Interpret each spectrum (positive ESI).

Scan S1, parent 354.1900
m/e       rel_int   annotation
80.0492   154       C5H6N+
88.0391   439       C3H6NO2+
95.0853   379       C7H11+
102.0547  106       C4H8NO2+
140.0707  182       C7H10NO2+
155.1067  110       C9H15O2+
161.0962  121       C11H13O+
166.0861  159       C9H12NO2+
175.1117  195       C12H15O+
202.1225  326       C13H16NO+
203.1066  217       C13H15O2+
205.1219  193       C13H17O2+
207.1378  126       C13H19O2+
230.1173  176
234.1488  374       C14H20NO2+
262.1436  374       C15H20NO3+ (C3H8O3 lost)
294.1698  999       C16H24NO4+ (C2H4O2 lost)
308.1859  182       C17H26NO4+ (CH2O2 lost)
ID: C18H28NO6+; most likely C18H27NO6 as [M+H]+. No structure assigned. Estimated probability 0.96. Eluted at 7.3 min.
Possible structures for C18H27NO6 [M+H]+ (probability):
  COC(=O)CC1C(C(C)=CC=CC(C)C(=O)OC)CNC1C(=O)OC (in silico) 0.14
  something else 0.86

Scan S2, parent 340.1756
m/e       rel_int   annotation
74.0235   165       C2H4NO2+
80.0493   174       C5H6N+
95.0854   440       C7H11+
133.1010  197       C10H13+
140.0707  226       C7H10NO2+
161.0963  259       C11H13O+
166.0865  247       C9H12NO2+
175.1118  614       C12H15O+
202.1227  434       C13H16NO+
203.1068  592       C13H15O2+
207.1381  361       C13H19O2+
230.1174  190       C14H16NO2+
234.1490  471       C14H20NO2+
248.1287  183       C14H18NO3+ (C3H8O3 lost)
262.1439  403       C15H20NO3+ (C2H6O3 lost)
280.1549  184       C15H22NO4+ (C2H4O2 lost)
294.1703  999       C16H24NO4+ (CH2O2 lost)
340.1752  235       precursor
ID: C17H26NO6+; most likely C17H25NO6 as [M+H]+. No structure assigned. Likely class: Carboxylic acids and derivatives. Estimated probability 0.97. Eluted at 7.5 min.

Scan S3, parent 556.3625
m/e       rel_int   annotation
119.0853  20
121.0643  17
122.0963  31        C8H12N+
137.0956  22
146.0970  40        C10H12N+
148.1121  547       C10H14N+
150.1277  176       C10H16N+
164.1067  44        C10H14NO+
166.1223  61        C10H16NO+
182.1178  46        C10H16NO2+
184.0726  19
290.2116  65        C18H28NO2+
348.2203  22
538.3555  65
556.3637  999       precursor
ID: The ion is best explained as C33H50NO6+. Eluted at 9.4 min.

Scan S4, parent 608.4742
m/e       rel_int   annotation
100.1119  443       C6H14N+
104.1068  332       C5H14NO+
114.0912  827       C6H12NO+
196.1696  560       C12H22NO+
209.1651  999       C12H21N2O+
213.1961  766       C12H25N2O+
226.1915  296       C12H24N3O+
228.1597  484       C12H22NO3+
251.2117  265       C15H27N2O+
252.1967  383
309.2547  269
322.2490  667       C18H32N3O2+
326.2805  828       C18H36N3O2+
364.2956  863       C21H38N3O2+
381.3224  430       C21H41N4O2+
477.3798  780       C27H49N4O3+
495.3911  280       C27H51N4O4+
590.4645  711       C33H60N5O4+ (H2O lost)
ID: C33H62N5O5+; most likely C33H61N5O5 as [M+H]+. No structure assigned. Likely class: Lactams. Estimated probability 0.74. Eluted at 9.9 min.

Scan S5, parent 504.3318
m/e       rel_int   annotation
93.0703   32
110.0962  999       C7H12N+
150.1284  32
430.3311  122       C27H44NO3+ (C2H2O3 lost)
458.3361  30
468.3122  38
486.2640  40
486.3210  387       C29H44NO5+ (H2O lost)
504.3334  306       precursor
ID: Composition C29H46NO6+; not identified further. Estimated probability 0.99. Eluted at 9.9 min.

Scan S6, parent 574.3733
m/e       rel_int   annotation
104.1067  28        C5H14NO+
122.0964  210       C8H12N+
123.1042  27
166.1228  333       C10H16NO+
184.0721  37        C9H12O4+•
492.3036  41
556.3641  102       C33H50NO6+ (H2O lost)
574.3742  999       precursor
ID: Formula C33H51NO7 ([M+H]+), rings plus double bonds: 9. No structure assigned. Eluted at 10.1 min.

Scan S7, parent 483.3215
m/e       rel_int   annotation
107.0729  7
134.0965  27        C9H12N+
135.1173  10        C10H15+
145.1014  8         C11H13+
152.1070  27        C9H14NO+
163.1119  20        C11H15O+
192.1383  11        C12H18NO+
303.2066  6         C18H27N2O2+
315.2080  7
333.2173  11        C19H29N2O3+
437.3169  23        C28H41N2O2+ (CH2O2 lost)
447.3004  11        C29H39N2O2+ (2 H2O lost)
455.3271  44        C28H43N2O3+ (CO lost)
456.3308  12
465.2575  9
465.3112  123       C29H41N2O3+ (H2O lost)
466.3154  37
483.3219  999       precursor
ID: Composition C29H43N2O4+; not identified further. Estimated probability 0.99. Eluted at 10.2 min.

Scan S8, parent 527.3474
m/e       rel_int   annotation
96.0804   248       C6H10N+
104.1068  345       C5H14NO+
133.0646  478       C9H9O+
150.0910  922       C9H12NO+
150.1276  355       C10H16N+
168.1017  402       C9H14NO2+
178.1224  982       C11H16NO+
196.1331  586       C11H18NO2+
232.1696  274       C15H22NO+
250.1806  389       C15H24NO2+
300.2323  625       C20H30NO+
303.2063  403       C18H27N2O2+
318.2426  999       C20H32NO2+
432.2891  325       C29H38NO2+ (C2H9NO3 lost)
450.2993  811       C29H40NO3+ (C2H7NO2 lost)
468.3102  465       C29H42NO4+ (C2H5NO lost)
495.3212  700       C30H43N2O4+ (CH4O lost)
509.3514  811
ID: Composition C31H47N2O5+; not identified further. Estimated probability 0.98. Eluted at 10.2 min.

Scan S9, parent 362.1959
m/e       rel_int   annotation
91.0541   353       C7H7+
114.0915  140       C6H12NO+
117.0696  159       C9H9+
120.0810  165       C8H10N+
121.0649  112       C8H9O+
129.0698  123       C10H9+
131.0855  270       C10H11+
141.0703  175       C11H9+
150.0915  111       C9H12NO+
155.0857  168       C12H11+
158.0961  134       C11H12N+
178.0858  131       C10H12NO2+
223.1483  238       C17H19+
233.1324  163       C18H17+
251.1432  999       C18H19O+
268.1694  456       C18H22NO+ (C2H6O4 lost)
286.1805  202       C18H24NO2+ (C2H4O3 lost)
344.1913  155
ID: Composition C20H28NO5+; not identified further. Estimated probability 1.00. Eluted at 10.3 min.

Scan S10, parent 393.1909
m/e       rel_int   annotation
135.0799  197       C9H11O+
173.0957  202       C12H13O+
213.0901  261       C14H13O2+
227.1068  217       C15H15O2+
227.1416  194
243.1369  222       C16H19O2+
245.1163  195       C15H17O3+
255.1012  234
255.1380  266       C17H19O2+
269.1536  242       C18H21O2+
273.1123  326       C16H17O4+
287.1289  274
315.1264  231
315.1604  271
333.1365  269
347.1545  203
375.1845  234
393.1934  999       precursor
ID: C21H29O7+; most likely C21H28O7 as [M+H]+. No structure assigned. Estimated probability 0.92. Eluted at 10.5 min.

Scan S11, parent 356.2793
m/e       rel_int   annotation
58.0649   570       C3H8N+
81.0696   120       C6H9+
84.0805   98        C5H10N+
95.0855   22
123.1167  644       C9H15+
139.1116  26
140.1433  277       C9H18N+
217.1434  118       C11H21O4+
356.2801  999       precursor
ID: C20H38NO4+; most likely C20H37NO4 as [M+H]+. No structure assigned. Likely class: Fatty Acyls. Estimated probability 0.98. Eluted at 10.5 min.
Possible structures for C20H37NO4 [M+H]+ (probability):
  COC(=O)CCCCCCCCC(=O)OC1CC(C)(C)NC(C)(C)C1 (in silico) 0.11
  CCC(C)(CC(C)(C)C(=O)OC)C(=O)OC1CC(C)(C)NC(C)(C)C1 0.03
  something else 0.86

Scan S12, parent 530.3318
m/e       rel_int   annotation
100.1121  107       C6H14N+
104.1073  72        C5H14NO+
137.0599  167       C8H9O2+
144.1022  142       C7H14NO2+
236.1496  247       C10H22NO5+
277.1799  102       C17H25O3+
295.1938  81
450.2716  96
512.2581  107
512.3219  999       C27H46NO8+ (H2O lost)
ID: Formula C27H47NO9 ([M+H]+), rings plus double bonds: 5. No structure assigned. Eluted at 10.8 min.

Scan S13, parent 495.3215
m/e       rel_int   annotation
93.0699   47        C7H9+
104.1071  50        C5H14NO+
105.0699  69        C8H9+
117.0548  47        C5H9O3+
119.0858  61        C9H11+
121.1014  41        C9H13+
135.0809  43        C9H11O+
138.0914  53        C8H12NO+
147.0803  45        C10H11O+
147.1166  55        C11H15+
151.0755  48        C9H11O2+
152.1067  107       C9H14NO+
175.1116  83        C12H15O+
189.0909  47        C12H13O2+
285.1983  55
303.2069  448       C18H27N2O2+
477.3126  132
495.3218  999       precursor
ID: Composition C30H43N2O4+; not identified further. Estimated probability 0.97. Eluted at 11.2 min.

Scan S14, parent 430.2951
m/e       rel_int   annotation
81.0336   85        C5H5O+
93.0698   105       C7H9+
95.0491   133       C6H7O+
95.0854   72        C7H11+
96.0807   696       C6H10N+
107.0854  88        C8H11+
109.0649  172       C7H9O+
109.1011  100       C8H13+
112.0758  999       C6H10NO+
119.0858  87        C9H11+
121.0649  123       C8H9O+
121.1010  93        C9H13+
124.0758  118       C7H10NO+
126.0917  73        C7H12NO+
133.1014  72        C10H13+
135.0809  83        C9H11O+
192.1025  80        C11H14NO2+
430.2941  125       precursor
ID: Composition C26H40NO4+; not identified further. Estimated probability 1.00. Eluted at 11.6 min.

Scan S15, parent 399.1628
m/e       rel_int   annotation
127.0366  34
195.0632  190       C8H12NaO4+
209.0788  658       C9H14NaO4+
213.0737  588       C8H14NaO5+
295.1157  999       C13H20NaO6+
299.1105  380       C12H20NaO7+
399.1635  431       precursor
ID: C17H28NaO9+; most likely C17H28O9 as [M+Na]+. No structure assigned. Likely class: Carboxylic acids and derivatives. Estimated probability 0.98. Eluted at 11.9 min.
Possible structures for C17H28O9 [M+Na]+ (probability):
  COC(=O)CC(C)OC(=O)CC(C)OC(=O)CC(C)OC(=O)CC(C)O (in silico) 0.20
  something else 0.80

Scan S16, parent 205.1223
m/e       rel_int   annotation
85.0283   75        C4H5O2+
107.0854  21        C8H11+ (C5H6O2 lost)
119.0855  48        C9H11+ (C4H6O2 lost)
121.1012  49        C9H13+ (C4H4O2 lost)
131.0856  18        C10H11+ (C3H6O2 lost)
145.0650  18        C10H9O+ (C3H8O lost)
145.1014  68        C11H13+ (C2H4O2 lost)
147.0803  20        C10H11O+ (C3H6O lost)
149.0965  15        C10H13O+ (C3H4O lost)
159.0805  19        C11H11O+ (C2H6O lost)
159.1170  46        C12H15+ (CH2O2 lost)
163.0755  19        C10H11O2+ (C3H6 lost)
163.1119  80        C11H15O+ (C2H2O lost)
175.1121  19        C12H15O+ (CH2O lost)
177.0910  18        C11H13O2+ (C2H4 lost)
177.1273  14        C12H17O+ (CO lost)
187.1119  28        C13H15O+ (H2O lost)
205.1217  999       precursor
ID: Composition C13H17O2+; not identified further. Estimated probability 1.00. Eluted at 12.1 min.

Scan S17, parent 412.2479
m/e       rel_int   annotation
100.0755  813       C5H10NO+
126.0912  120       C7H12NO+
144.1020  531       C7H14NO2+
173.0963  27
175.1118  253       C12H15O+
307.1703  81
412.2486  999       precursor
ID: C25H34NO4+; most likely C25H33NO4 as [M+H]+. No structure assigned. Estimated probability 0.95. Eluted at 12.2 min.

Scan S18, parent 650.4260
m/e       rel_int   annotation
70.0286   999       C3H4NO+
107.0856  235       C8H11+
111.0802  321       C7H11O+
119.0856  178       C9H11+
121.1011  458       C9H13+
133.1013  192       C10H13+
135.0809  195       C9H11O+
135.1167  241       C10H15+
137.0959  244       C9H13O+
155.1068  326       C9H15O2+
167.1068  269       C10H15O2+
175.1484  306       C13H19+
193.1231  260       C12H17O2+
211.1331  231       C12H19O3+
257.1361  254
280.1920  359
298.2012  247       C16H28NO4+
632.4406  356
ID: Composition C36H60NO9+; not identified further. Estimated probability 0.93. Eluted at 12.4 min.

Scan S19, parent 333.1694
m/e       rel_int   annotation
185.0958  178       C13H13O+
199.1124  291       C14H15O+
203.1064  209       C13H15O2+
213.0915  264       C14H13O2+
213.1267  318       C15H17O+
227.1068  298       C15H15O2+
227.1425  292       C16H19O+
241.1218  274       C16H17O2+ (C3H8O3 lost)
245.1165  220       C15H17O3+ (C4H8O2 lost)
255.1388  337       C17H19O2+ (C2H6O3 lost)
259.1321  214       C16H19O3+ (C3H6O2 lost)
269.1527  283       C18H21O2+ (CH2O2 + H2O lost)
273.1103  235
273.1482  413       C17H21O3+ (C2H4O2 lost)
287.1648  399       C18H23O3+ (CH2O2 lost)
301.1446  188
315.1612  271
333.1702  999       precursor
ID: Composition C19H25O5+; not identified further. Estimated probability 1.00. Eluted at 12.5 min.

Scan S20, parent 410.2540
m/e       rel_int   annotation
70.0650   43        C4H8N+
88.0757   69        C4H10NO+
114.0915  118       C6H12NO+
132.1021  999       C6H14NO2+
149.0237  56        C8H5O3+
193.0500  317       C10H9O4+
261.1492  66        C16H21O3+
305.1754  952       C18H25O4+
410.2577  45        precursor
ID: C22H36NO6+; most likely C22H35NO6 as [M+H]+. No structure assigned. Likely class: Benzene and substituted derivatives. Estimated probability 0.95. Eluted at 13.0 min.
Possible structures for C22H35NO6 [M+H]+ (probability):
  CCCCCCCCOC(=O)c1ccc(C(=O)OCCN(CCO)CCO)cc1 (in silico) 0.14
  something else 0.86

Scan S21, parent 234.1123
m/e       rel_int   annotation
74.0238   63        C2H4NO2+
100.0394  87        C4H6NO2+
117.0699  57        C9H9+
135.0807  837       C9H11O+ (C4H5NO2 lost)
145.0650  116       C10H9O+ (C3H7NO2 lost)
145.1015  214       C11H13+ (C2H3NO3 lost)
147.0807  313       C10H11O+ (C3H5NO2 lost)
155.0860  128       C12H11+ (CH5NO3 lost)
161.0964  421       C11H13O+ (C2H3NO2 lost)
173.0964  999       C12H13O+ (CH3NO2 lost)
190.0417  204
192.1387  63
194.0359  68
198.0468  108
214.0417  199
219.0813  77
222.0469  224
234.1085  285
ID: Composition C13H16NO3+; not identified further. Likely class: Phenol ethers. Estimated probability 1.00. Eluted at 13.1 min.

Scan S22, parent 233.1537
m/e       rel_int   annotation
74.0236   83
100.0391  108
135.0806  920       C9H11O+ (C6H10O lost)
145.0649  144       C10H9O+ (C5H12O lost)
145.1014  220       C11H13+ (C4H8O2 lost)
147.0805  325       C10H11O+ (C5H10O lost)
155.0855  137       C12H11+ (C3H10O2 lost)
161.0963  451       C11H13O+ (C4H8O lost)
164.0703  98
173.0963  999       C12H13O+ (C3H8O lost)
190.0414  237
192.1383  78
198.0467  125
214.0416  205
218.0361  109
219.0807  77
222.0473  238
233.1535  69        precursor
ID: Composition C15H21O2+; not identified further. Estimated probability 0.98. Eluted at 13.1 min.
Possible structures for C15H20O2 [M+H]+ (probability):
  Anthracophyllone, CC1CCC(=O)C2=CC(=O)C3C(C3(C)C)C21C 0.10
  something else 0.90

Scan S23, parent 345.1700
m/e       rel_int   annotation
205.1223  124       C13H17O2+
217.1224  112       C14H17O2+
219.1019  341       C13H15O3+
231.1380  215       C15H19O2+
233.1169  217       C14H17O3+
241.1225  108       C16H17O2+
243.1374  188       C16H19O2+
245.1173  164       C15H17O3+
257.1540  301       C17H21O2+ (C3H4O3 lost)
259.1328  979       C16H19O3+ (C4H6O2 lost)
261.1123  336       C15H17O4+ (C5H8O lost)
261.1490  103       C16H21O3+ (C4H4O2 lost)
267.1375  141       C18H19O2+ (C2H6O3 lost)
285.1486  426       C18H21O3+ (C2H4O2 lost)
287.1279  999       C17H19O4+ (C3H6O lost)
299.1646  135       C19H23O3+ (CH2O2 lost)
303.1596  243       C18H23O4+ (C2H2O lost)
345.1693  287       precursor
ID: Composition C20H25O5+; not identified further. Estimated probability 1.00. Eluted at 13.7 min.

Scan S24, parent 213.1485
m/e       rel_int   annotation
69.0689   60        C5H9+
83.0854   147       C6H11+
93.0698   70        C7H9+
97.0648   66        C6H9O+
111.0802  63        C7H11O+
121.1012  169       C9H13+ (C3H8O3 lost)
125.0597  219       C7H9O2+ (C5H12O lost)
139.0754  203       C8H11O2+ (C4H10O lost)
139.1118  153       C9H15O+ (C3H6O2 lost)
149.1325  99        C11H17+ (CH2O2 + H2O lost)
153.0912  81        C9H13O2+ (C3H8O lost)
157.1013  73
167.1430  113       C11H19O+ (CH2O2 lost)
171.1168  65
177.1275  89        C12H17O+ (2 H2O lost)
185.0965  80
195.1381  999       C12H19O2+ (H2O lost)
213.1480  84        precursor
ID: C12H21O3+; most likely C12H20O3 as [M+H]+. No structure assigned. Estimated probability 0.94. Eluted at 13.8 min.

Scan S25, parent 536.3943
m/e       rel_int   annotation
98.0962   82        C6H12N+
104.1067  42        C5H14NO+
205.1589  42        C14H21O+
482.3626  402       C31H48NO3+ (3 H2O lost)
500.2820  46
500.3131  65
500.3734  999       C31H50NO4+ (2 H2O lost)
518.2867  35
518.3200  48
518.3839  689       C31H52NO5+ (H2O lost)
536.3964  265       precursor
ID: Composition C31H54NO6+; not identified further. Estimated probability 0.99. Eluted at 14.2 min.

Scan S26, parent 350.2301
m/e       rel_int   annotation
288.2299  87        C17H31NNaO+ (CH2O3 lost)
332.2195  31        C18H31NNaO3+ (H2O lost)
350.2303  999       precursor
ID: C18H33NNaO4+; most likely C18H33NO4 as [M+Na]+. No structure assigned. Estimated probability 0.99. Eluted at 14.5 min.

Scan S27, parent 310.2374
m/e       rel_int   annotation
81.0697   23        C6H9+
95.0854   25        C7H11+
99.0803   31        C6H11O+
123.0804  41        C8H11O+
135.1168  18
140.1070  283       C8H14NO+
141.0910  36        C8H13O2+
158.1176  547       C8H16NO2+
310.2377  999       precursor
ID: Composition C18H32NO3+; not identified further. Estimated probability 0.99. Eluted at 14.6 min.

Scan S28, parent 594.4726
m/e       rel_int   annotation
104.1069  43        C5H14NO+
140.1431  49        C9H18N+
152.1434  973       C10H18N+
208.1693  32
224.2009  999       C14H26NO+
226.1803  35
250.2167  140       C16H28NO+
252.1963  101       C15H26NO2+
540.4439  60
558.4501  191       C35H60NO4+ (2 H2O lost)
576.4630  167       C35H62NO5+ (H2O lost)
ID: Composition C35H64NO6+; not identified further. Estimated probability 0.99. Eluted at 15.0 min.

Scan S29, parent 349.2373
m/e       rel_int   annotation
119.0854  130       C9H11+
121.1011  124       C9H13+
131.0855  145       C10H11+
133.1012  171       C10H13+
145.1013  163       C11H13+
147.1168  122       C11H15+
159.1168  208       C12H15+
161.1325  159       C12H17+
173.1325  318       C13H17+
183.1168  113       C14H15+
213.1638  175       C16H21+
215.1794  999       C16H23+
216.1827  120
229.1950  510       C17H25+
239.1795  415       C18H23+
257.1900  627       C18H25O+ (C3H8O3 lost)
275.2005  266       C18H27O2+ (C3H6O2 lost)
349.2374  235       precursor
ID: Composition C21H33O4+; not identified further. Estimated probability 1.00. Eluted at 15.2 min.

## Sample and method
Source given for the study: environmental samples
Mass spectrometer: Q Exactive
Preparation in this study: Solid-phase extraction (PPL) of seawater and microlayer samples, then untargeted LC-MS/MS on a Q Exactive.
Setting: seaspray mesocosm
Material: total organic matter
Extract: solid-phase extraction (PPL)
Project: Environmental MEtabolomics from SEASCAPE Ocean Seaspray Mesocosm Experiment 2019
